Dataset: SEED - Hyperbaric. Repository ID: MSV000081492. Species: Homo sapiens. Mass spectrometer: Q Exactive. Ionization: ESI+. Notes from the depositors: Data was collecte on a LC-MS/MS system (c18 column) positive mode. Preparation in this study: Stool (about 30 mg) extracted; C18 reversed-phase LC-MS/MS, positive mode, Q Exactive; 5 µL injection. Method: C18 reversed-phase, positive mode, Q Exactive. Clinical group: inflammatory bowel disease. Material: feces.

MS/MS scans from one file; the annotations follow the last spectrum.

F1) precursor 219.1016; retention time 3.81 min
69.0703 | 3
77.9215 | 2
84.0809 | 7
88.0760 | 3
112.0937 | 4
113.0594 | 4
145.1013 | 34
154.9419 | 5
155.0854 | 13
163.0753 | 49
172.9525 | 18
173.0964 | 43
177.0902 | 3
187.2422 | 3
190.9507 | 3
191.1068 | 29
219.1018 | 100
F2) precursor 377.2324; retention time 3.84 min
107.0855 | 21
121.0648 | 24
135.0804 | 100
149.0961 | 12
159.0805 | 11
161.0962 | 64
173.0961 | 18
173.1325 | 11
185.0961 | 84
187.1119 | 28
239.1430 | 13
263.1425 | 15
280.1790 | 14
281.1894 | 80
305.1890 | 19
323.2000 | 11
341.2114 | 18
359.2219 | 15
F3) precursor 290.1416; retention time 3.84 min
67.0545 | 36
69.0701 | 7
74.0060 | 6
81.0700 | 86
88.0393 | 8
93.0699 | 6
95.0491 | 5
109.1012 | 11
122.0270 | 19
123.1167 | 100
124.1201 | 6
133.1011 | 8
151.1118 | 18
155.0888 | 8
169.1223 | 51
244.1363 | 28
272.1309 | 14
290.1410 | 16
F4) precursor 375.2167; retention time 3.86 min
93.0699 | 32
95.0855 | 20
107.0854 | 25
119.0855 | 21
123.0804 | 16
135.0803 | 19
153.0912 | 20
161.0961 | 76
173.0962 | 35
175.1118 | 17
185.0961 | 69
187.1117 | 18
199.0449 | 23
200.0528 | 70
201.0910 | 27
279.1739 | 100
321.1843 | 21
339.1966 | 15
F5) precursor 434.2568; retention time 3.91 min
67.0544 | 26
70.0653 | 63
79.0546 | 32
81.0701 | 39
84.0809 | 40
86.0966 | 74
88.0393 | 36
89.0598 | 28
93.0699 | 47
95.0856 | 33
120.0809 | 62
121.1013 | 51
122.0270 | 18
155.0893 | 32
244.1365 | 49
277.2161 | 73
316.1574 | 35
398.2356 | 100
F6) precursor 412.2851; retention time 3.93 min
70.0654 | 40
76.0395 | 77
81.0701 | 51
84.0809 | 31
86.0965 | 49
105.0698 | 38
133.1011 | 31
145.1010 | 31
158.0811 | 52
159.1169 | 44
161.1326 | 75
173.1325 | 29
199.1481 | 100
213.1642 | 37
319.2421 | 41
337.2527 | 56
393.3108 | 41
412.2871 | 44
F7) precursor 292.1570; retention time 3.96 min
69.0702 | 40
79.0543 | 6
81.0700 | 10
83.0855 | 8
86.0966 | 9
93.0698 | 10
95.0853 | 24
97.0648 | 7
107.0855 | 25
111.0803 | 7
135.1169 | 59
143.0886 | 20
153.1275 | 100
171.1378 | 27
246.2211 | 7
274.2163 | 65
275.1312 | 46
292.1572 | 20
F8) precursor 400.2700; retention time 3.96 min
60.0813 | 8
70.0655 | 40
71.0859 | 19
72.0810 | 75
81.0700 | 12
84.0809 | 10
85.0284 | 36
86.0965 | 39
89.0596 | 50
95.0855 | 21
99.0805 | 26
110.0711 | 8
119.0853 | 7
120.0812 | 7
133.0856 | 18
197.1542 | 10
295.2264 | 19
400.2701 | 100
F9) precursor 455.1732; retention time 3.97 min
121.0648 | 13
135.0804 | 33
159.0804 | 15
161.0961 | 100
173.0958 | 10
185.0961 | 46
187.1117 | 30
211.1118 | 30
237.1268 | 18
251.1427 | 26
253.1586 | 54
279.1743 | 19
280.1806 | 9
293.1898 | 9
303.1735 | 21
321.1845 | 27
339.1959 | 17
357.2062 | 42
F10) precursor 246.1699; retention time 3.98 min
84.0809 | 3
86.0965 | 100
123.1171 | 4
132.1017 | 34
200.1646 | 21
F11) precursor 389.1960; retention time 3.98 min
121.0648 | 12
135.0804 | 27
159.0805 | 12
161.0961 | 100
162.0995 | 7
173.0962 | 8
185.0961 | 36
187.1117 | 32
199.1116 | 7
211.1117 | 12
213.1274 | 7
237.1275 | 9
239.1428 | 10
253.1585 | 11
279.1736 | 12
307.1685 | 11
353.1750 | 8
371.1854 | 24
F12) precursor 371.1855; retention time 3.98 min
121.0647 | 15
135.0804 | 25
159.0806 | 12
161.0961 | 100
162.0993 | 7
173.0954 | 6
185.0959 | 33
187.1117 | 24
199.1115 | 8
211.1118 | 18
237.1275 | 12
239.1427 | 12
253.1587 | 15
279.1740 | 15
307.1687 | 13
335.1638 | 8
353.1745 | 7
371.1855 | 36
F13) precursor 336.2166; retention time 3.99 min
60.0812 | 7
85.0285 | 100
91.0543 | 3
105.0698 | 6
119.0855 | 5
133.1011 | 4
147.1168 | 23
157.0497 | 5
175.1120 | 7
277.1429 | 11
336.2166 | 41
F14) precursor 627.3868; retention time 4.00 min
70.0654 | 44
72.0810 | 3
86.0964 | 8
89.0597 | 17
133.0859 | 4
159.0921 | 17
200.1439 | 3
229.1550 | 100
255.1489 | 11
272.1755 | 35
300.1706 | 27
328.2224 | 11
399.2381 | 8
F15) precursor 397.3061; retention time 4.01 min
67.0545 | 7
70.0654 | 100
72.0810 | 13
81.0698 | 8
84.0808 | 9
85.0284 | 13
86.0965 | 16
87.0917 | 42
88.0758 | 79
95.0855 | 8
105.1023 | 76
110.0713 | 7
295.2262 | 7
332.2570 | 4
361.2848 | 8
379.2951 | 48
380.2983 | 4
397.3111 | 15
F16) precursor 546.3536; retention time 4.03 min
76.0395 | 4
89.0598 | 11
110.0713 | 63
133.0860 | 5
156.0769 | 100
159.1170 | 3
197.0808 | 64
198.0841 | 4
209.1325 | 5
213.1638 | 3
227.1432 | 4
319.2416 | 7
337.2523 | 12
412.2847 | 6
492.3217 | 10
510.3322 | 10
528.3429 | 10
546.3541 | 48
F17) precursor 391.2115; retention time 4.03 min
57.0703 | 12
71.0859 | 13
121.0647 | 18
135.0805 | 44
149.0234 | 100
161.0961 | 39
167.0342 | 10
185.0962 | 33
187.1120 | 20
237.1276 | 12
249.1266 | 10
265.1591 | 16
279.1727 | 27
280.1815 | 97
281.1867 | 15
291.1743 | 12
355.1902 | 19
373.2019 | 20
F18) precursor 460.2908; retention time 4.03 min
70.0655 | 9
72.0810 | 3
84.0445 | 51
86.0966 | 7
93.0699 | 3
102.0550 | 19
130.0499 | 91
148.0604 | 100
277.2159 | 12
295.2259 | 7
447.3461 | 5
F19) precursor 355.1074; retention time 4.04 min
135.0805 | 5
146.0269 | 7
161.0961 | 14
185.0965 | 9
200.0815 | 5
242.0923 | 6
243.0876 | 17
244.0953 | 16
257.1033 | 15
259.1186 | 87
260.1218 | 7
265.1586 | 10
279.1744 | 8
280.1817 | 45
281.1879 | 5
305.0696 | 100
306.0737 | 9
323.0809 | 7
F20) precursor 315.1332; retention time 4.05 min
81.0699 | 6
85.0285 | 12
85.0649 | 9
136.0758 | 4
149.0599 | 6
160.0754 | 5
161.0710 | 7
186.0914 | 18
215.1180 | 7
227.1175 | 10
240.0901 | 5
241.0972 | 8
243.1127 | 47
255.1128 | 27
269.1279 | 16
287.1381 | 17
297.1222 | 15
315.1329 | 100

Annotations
F1 (219.1016): Formula only (level 4): ion C13H15O3+; adduct uncertain.
Peak assignments: m/z 69.0703 C5H9+; m/z 113.0594 C6H9O2+; m/z 145.1013 C11H13+ (loss of C2H2O3); m/z 155.0854 C12H11+ (loss of CH2O2 + H2O); m/z 163.0753 C10H11O2+ (loss of C3H4O); m/z 173.0964 C12H13O+ (loss of CH2O2); m/z 177.0902 C11H13O2+ (loss of C2H2O); m/z 191.1068 C12H15O2+ (loss of CO); m/z 219.1018 C13H15O3+ precursor
F2 (377.2324): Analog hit: 20beta-Dihydroprednisolone | CC12C=CC(=O)C=C1CCC1C2C(O)CC2(C)C1CCC2(O)C(O)CO | [M+H]+ | delta +14.0157 | +CH2. Ion C22H33O5+, neutral C22H32O5. Probably one more CH2 (methylated form or homolog); the site is not known. Treat the relationship as a lead only.
Peak assignments: m/z 107.0855 C8H11+; m/z 121.0648 C8H9O+; m/z 135.0804 C9H11O+; m/z 149.0961 C10H13O+; m/z 159.0805 C11H11O+; m/z 161.0962 C11H13O+; m/z 173.0961 C12H13O+; m/z 173.1325 C13H17+; m/z 185.0961 C13H13O+; m/z 187.1119 C13H15O+; m/z 263.1425 C19H19O+; m/z 281.1894 C20H25O+ (loss of C2H8O4); m/z 305.1890 C22H25O+ (loss of H8O4); m/z 323.2000 C22H27O2+ (loss of 3 H2O)
F3 (290.1416): C13H24NO4S+; most likely C13H23NO4S as [M+H]+. No structure assigned.
Peak assignments: m/z 67.0545 C5H7+; m/z 69.0701 C5H9+; m/z 74.0060 C2H4NS+; m/z 81.0700 C6H9+; m/z 88.0393 C3H6NO2+; m/z 93.0699 C7H9+; m/z 95.0491 C6H7O+; m/z 109.1012 C8H13+; m/z 122.0270 C3H8NO2S+; m/z 123.1167 C9H15+; m/z 133.1011 C10H13+; m/z 151.1118 C10H15O+; m/z 155.0888 C9H15S+; m/z 169.1223 C10H17O2+; m/z 244.1363 C12H22NO2S+ (loss of CH2O2); m/z 272.1309 C13H22NO3S+ (loss of H2O); m/z 290.1410 C13H24NO4S+ precursor
F4 (375.2167): C22H31O5+; most likely C22H30O5 as [M+H]+. No structure assigned. Likely class: Steroids and steroid derivatives.
Possible structures for C22H30O5 [M+H]+ (probability): 0.25 CC1CC2C(C(=O)CC3(C)C2CCC3(O)C(O)CO)C2(C)C=CC(=O)C=C12; 0.06 CC1=CC(=O)C=C2CCC3C(C(O)CC4(C)C3CCC4(O)C(=O)CO)C12C; 0.69 not listed
Peak assignments: m/z 93.0699 C7H9+; m/z 95.0855 C7H11+; m/z 107.0854 C8H11+; m/z 119.0855 C9H11+; m/z 123.0804 C8H11O+; m/z 135.0803 C9H11O+; m/z 153.0912 C9H13O2+; m/z 161.0961 C11H13O+; m/z 173.0962 C12H13O+; m/z 175.1118 C12H15O+; m/z 185.0961 C13H13O+; m/z 187.1117 C13H15O+; m/z 201.0910 C13H13O2+; m/z 279.1739 C20H23O+ (loss of C2H8O4); m/z 321.1843 C22H25O2+ (loss of 3 H2O); m/z 339.1966 C22H27O3+ (loss of 2 H2O)
F5 (434.2568): C21H40NO6S+; most likely C21H39NO6S as [M+H]+. No structure assigned.
Peak assignments: m/z 67.0544 C5H7+; m/z 70.0653 C4H8N+; m/z 79.0546 C6H7+; m/z 81.0701 C6H9+; m/z 84.0809 C5H10N+; m/z 86.0966 C5H12N+; m/z 88.0393 C3H6NO2+; m/z 93.0699 C7H9+; m/z 95.0856 C7H11+; m/z 120.0809 C8H10N+; m/z 121.1013 C9H13+; m/z 122.0270 C3H8NO2S+; m/z 155.0893 C9H15S+; m/z 244.1365 C12H22NO2S+; m/z 277.2161 C18H29O2+; m/z 316.1574 C15H26NO4S+; m/z 398.2356 C21H36NO4S+ (loss of 2 H2O)
F6 (412.2851): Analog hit: Glycoursodeoxycholic acid | CC(CCC(=O)NCC(=O)O)C1CCC2C3C(O)CC4CC(O)CCC4(C)C3CCC12C | [M+H-2H2O]+ | delta -2.0157 | -H2. That gives C26H38NO3+. The formula is firmer than the structure.
Peak assignments: m/z 76.0395 C2H6NO2+; m/z 81.0701 C6H9+; m/z 105.0698 C8H9+; m/z 133.1011 C10H13+; m/z 145.1010 C11H13+; m/z 158.0811 C7H12NO3+; m/z 159.1169 C12H15+; m/z 161.1326 C12H17+; m/z 173.1325 C13H17+; m/z 199.1481 C15H19+; m/z 213.1642 C16H21+; m/z 319.2421 C24H31+ (loss of C2H7NO3); m/z 337.2527 C24H33O+ (loss of C2H5NO2); m/z 412.2871 C26H38NO3+ precursor
F7 (292.1570): Ion formula C13H26NO4S+; adduct and structure open. Likely class: Carboxylic acids and derivatives.
Peak assignments: m/z 69.0702 C5H9+; m/z 79.0543 C6H7+; m/z 81.0700 C6H9+; m/z 83.0855 C6H11+; m/z 86.0966 C5H12N+; m/z 93.0698 C7H9+; m/z 95.0853 C7H11+; m/z 97.0648 C6H9O+; m/z 107.0855 C8H11+; m/z 111.0803 C7H11O+; m/z 135.1169 C10H15+; m/z 143.0886 C8H15S+; m/z 153.1275 C10H17O+; m/z 171.1378 C10H19O2+; m/z 275.1312 C13H23O4S+ (loss of NH3); m/z 292.1572 C13H26NO4S+ precursor
F8 (400.2700): Fragments are those of a acylcarnitine. Mass fits CAR 14:2;O2, C21H37NO6, as [M+H]+.
Peak assignments: m/z 60.0813 C3H10N+; m/z 70.0655 C4H8N+; m/z 71.0859 C5H11+; m/z 72.0810 C4H10N+; m/z 81.0700 C6H9+; m/z 84.0809 C5H10N+; m/z 85.0284 C4H5O2+; m/z 86.0965 C5H12N+; m/z 95.0855 C7H11+; m/z 99.0805 C6H11O+; m/z 119.0853 C9H11+; m/z 120.0812 C8H10N+; m/z 197.1542 C12H21O2+; m/z 295.2264 C18H31O3+; m/z 400.2701 C21H38NO6+ precursor
F9 (455.1732): C22H31O8S+; most likely C22H30O8S as [M+H]+. No structure assigned. Likely class: Steroids and steroid derivatives.
Possible structures for C22H30O8S [M+H]+ (probability): 0.15 CC1CC2C(C(O)CC3(C)C2CCC3(O)C(=O)COS(=O)(=O)O)C2(C)C=CC(=O)C=C12 (in silico); 0.85 not listed
Peak assignments: m/z 121.0648 C8H9O+; m/z 135.0804 C9H11O+; m/z 159.0804 C11H11O+; m/z 161.0961 C11H13O+; m/z 173.0958 C12H13O+; m/z 185.0961 C13H13O+; m/z 187.1117 C13H15O+; m/z 211.1118 C15H15O+; m/z 237.1268 C17H17O+; m/z 251.1427 C18H19O+; m/z 253.1586 C18H21O+; m/z 279.1743 C20H23O+; m/z 293.1898 C21H25O+; m/z 357.2062 C22H29O4+ (loss of H2O4S)
F10 (246.1699): Ion formula C12H24NO4+; adduct and structure open. Likely class: Carboxylic acids and derivatives.
Peak assignments: m/z 86.0965 C5H12N+; m/z 132.1017 C6H14NO2+; m/z 200.1646 C11H22NO2+ (loss of CH2O2)
F11 (389.1960): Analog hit: Methylprednisolone | CC1=C2CC(=O)C=CC2(C)C2C(O)CC3(C)C(CCC3(O)C(=O)CO)C2C1 | [M+H]+ | delta +13.9793 | +O -H2. Formula C22H28O6, [M+H]+. Likely change: CH2 oxidized to a carbonyl. The formula is firmer than the structure.
Peak assignments: m/z 121.0648 C8H9O+; m/z 135.0804 C9H11O+; m/z 159.0805 C11H11O+; m/z 161.0961 C11H13O+; m/z 173.0962 C12H13O+; m/z 185.0961 C13H13O+; m/z 187.1117 C13H15O+; m/z 199.1116 C14H15O+; m/z 211.1117 C15H15O+; m/z 213.1274 C15H17O+; m/z 237.1275 C17H17O+; m/z 253.1585 C18H21O+; m/z 279.1736 C20H23O+; m/z 307.1685 C21H23O2+ (loss of CH6O4); m/z 353.1750 C22H25O4+ (loss of 2 H2O); m/z 371.1854 C22H27O5+ (loss of H2O)
F12 (371.1855): Level 3: related to the [M+H]+ ion of Methylprednisolone, CC1=C2CC(=O)C=CC2(C)C2C(O)CC3(C)C(CCC3(O)C(=O)CO)C2C1, with -H4 (-4.0313 Da). So [M+H]+ of C22H26O5. Probably four fewer hydrogens (two more double bonds or rings); the site is not known. Treat the relationship as a lead only. Possibly an in-source product of F11.
Peak assignments: m/z 121.0647 C8H9O+; m/z 135.0804 C9H11O+; m/z 159.0806 C11H11O+; m/z 161.0961 C11H13O+; m/z 173.0954 C12H13O+; m/z 185.0959 C13H13O+; m/z 187.1117 C13H15O+; m/z 199.1115 C14H15O+; m/z 211.1118 C15H15O+; m/z 237.1275 C17H17O+; m/z 253.1587 C18H21O+; m/z 279.1740 C20H23O+ (loss of C2H4O4); m/z 335.1638 C22H23O3+ (loss of 2 H2O); m/z 353.1745 C22H25O4+ (loss of H2O); m/z 371.1855 C22H27O5+ precursor
F13 (336.2166): Ion formula C19H30NO4+; adduct and structure open. Likely class: Fatty Acyls.
Peak assignments: m/z 60.0812 C3H10N+; m/z 85.0285 C4H5O2+; m/z 105.0698 C8H9+; m/z 119.0855 C9H11+; m/z 147.1168 C11H15+; m/z 157.0497 C7H9O4+; m/z 175.1120 C12H15O+; m/z 277.1429 C16H21O4+ (loss of C3H9N); m/z 336.2166 C19H30NO4+ precursor
F14 (627.3868): C33H51N6O6+; most likely C33H50N6O6 as [M+H]+. No structure assigned. Likely class: Polypeptides.
Peak assignments: m/z 70.0654 C4H8N+; m/z 86.0964 C5H12N+; m/z 159.0921 C10H11N2+; m/z 229.1550 C11H21N2O3+; m/z 255.1489 C16H19N2O+; m/z 272.1755 C16H22N3O+; m/z 300.1706 C17H22N3O2+; m/z 328.2224 C16H30N3O4+; m/z 399.2381 C22H31N4O3+
F15 (397.3061): Ion formula C22H41N2O4+; adduct and structure open.
Peak assignments: m/z 67.0545 C5H7+; m/z 70.0654 C4H8N+; m/z 72.0810 C4H10N+; m/z 81.0698 C6H9+; m/z 84.0808 C5H10N+; m/z 85.0284 C4H5O2+; m/z 86.0965 C5H12N+; m/z 87.0917 C4H11N2+; m/z 88.0758 C4H10NO+; m/z 95.0855 C7H11+; m/z 105.1023 C4H13N2O+; m/z 295.2262 C18H31O3+; m/z 361.2848 C22H37N2O2+ (loss of 2 H2O); m/z 379.2951 C22H39N2O3+ (loss of H2O)
F16 (546.3536): C30H48N3O6+; most likely C30H47N3O6 as [M+H]+. No structure assigned.
Peak assignments: m/z 110.0713 C5H8N3+; m/z 156.0769 C6H10N3O2+; m/z 197.0808 C10H13O4+; m/z 209.1325 C16H17+; m/z 319.2416 C24H31+; m/z 337.2523 C24H33O+; m/z 412.2847 C26H38NO3+; m/z 492.3217 C30H42N3O3+ (loss of 3 H2O); m/z 510.3322 C30H44N3O4+ (loss of 2 H2O); m/z 528.3429 C30H46N3O5+ (loss of H2O); m/z 546.3541 C30H48N3O6+ precursor
F17 (391.2115): Ion formula C22H31O6+; adduct and structure open. Likely class: Steroids and steroid derivatives.
Peak assignments: m/z 57.0703 C4H9+; m/z 71.0859 C5H11+; m/z 121.0647 C8H9O+; m/z 135.0805 C9H11O+; m/z 149.0234 C8H5O3+; m/z 161.0961 C11H13O+; m/z 167.0342 C8H7O4+; m/z 185.0962 C13H13O+; m/z 187.1120 C13H15O+; m/z 265.1591 C19H21O+; m/z 280.1815 C20H24O+•; m/z 291.1743 C21H23O+; m/z 355.1902 C22H27O4+ (loss of 2 H2O); m/z 373.2019 C22H29O5+ (loss of H2O)
F18 (460.2908): C23H42NO8+; most likely C23H41NO8 as [M+H]+. No structure assigned. Likely class: Carboxylic acids and derivatives.
Peak assignments: m/z 70.0655 C4H8N+; m/z 84.0445 C4H6NO+; m/z 86.0966 C5H12N+; m/z 102.0550 C4H8NO2+; m/z 130.0499 C5H8NO3+; m/z 148.0604 C5H10NO4+; m/z 277.2159 C18H29O2+; m/z 295.2259 C18H31O3+
F19 (355.1074): C14H19N4O5S+; most likely C14H18N4O5S as [M+H]+. No structure assigned.
Peak assignments: m/z 135.0805 C9H11O+; m/z 146.0269 C5H8NO2S+; m/z 161.0961 C11H13O+; m/z 200.0815 C11H10N3O+; m/z 242.0923 C13H12N3O2+; m/z 243.0876 C12H11N4O2+; m/z 244.0953 C12H12N4O2+•; m/z 257.1033 C13H13N4O2+ (loss of CH6O3S); m/z 259.1186 C13H15N4O2+ (loss of CH4O3S); m/z 305.0696 C13H13N4O3S+ (loss of CH6O2); m/z 323.0809 C13H15N4O4S+ (loss of CH4O)
F20 (315.1332): Ion formula C17H19N2O4+; adduct and structure open.
Peak assignments: m/z 81.0699 C6H9+; m/z 85.0285 C4H5O2+; m/z 85.0649 C5H9O+; m/z 136.0758 C8H10NO+; m/z 149.0599 C9H9O2+; m/z 160.0754 C10H10NO+; m/z 161.0710 C9H9N2O+; m/z 186.0914 C12H12NO+; m/z 215.1180 C13H15N2O+; m/z 227.1175 C14H15N2O+ (loss of C3H4O3); m/z 240.0901 C14H12N2O2+•; m/z 241.0972 C14H13N2O2+ (loss of C3H6O2); m/z 243.1127 C14H15N2O2+ (loss of C3H4O2); m/z 255.1128 C15H15N2O2+ (loss of C2H4O2); m/z 269.1279 C16H17N2O2+ (loss of CH2O2); m/z 287.1381 C16H19N2O3+ (loss of CO); m/z 315.1329 C17H19N2O4+ precursor
